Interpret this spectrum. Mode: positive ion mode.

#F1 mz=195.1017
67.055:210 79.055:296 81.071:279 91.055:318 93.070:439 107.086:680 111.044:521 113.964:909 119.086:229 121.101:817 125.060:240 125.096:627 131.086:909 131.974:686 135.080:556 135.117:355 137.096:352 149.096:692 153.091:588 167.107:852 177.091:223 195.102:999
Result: Composition C11H15O3+; not identified further. Observed at 9.4 min.
Peaks:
m/z 67.055 C5H7+
m/z 79.055 C6H7+
m/z 81.071 C6H9+
m/z 91.055 C7H7+
m/z 93.070 C7H9+
m/z 107.086 C8H11+ (loss of C3H4O3)
m/z 111.044 C6H7O2+ (loss of C5H8O)
m/z 119.086 C9H11+ (loss of C2H4O3)
m/z 125.060 C7H9O2+ (loss of C4H6O)
m/z 125.096 C8H13O+ (loss of C3H2O2)
m/z 131.086 C10H11+ (loss of CH2O2 + H2O)
m/z 135.080 C9H11O+ (loss of C2H4O2)
m/z 137.096 C9H13O+ (loss of C2H2O2)
m/z 149.096 C10H13O+ (loss of CH2O2)
m/z 153.091 C9H13O2+ (loss of C2H2O)
m/z 167.107 C10H15O2+ (loss of CO)
m/z 177.091 C11H13O2+ (loss of H2O)
m/z 195.102 C11H15O3+ (precursor)

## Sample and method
Listed for the study as a whole: Synechococcus, environmental samples
Instrument: Q Exactive
Sample metadata: method: Pos mode, MS2
Project: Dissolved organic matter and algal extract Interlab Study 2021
Tags: Marine water, Phytoplankton
Accession: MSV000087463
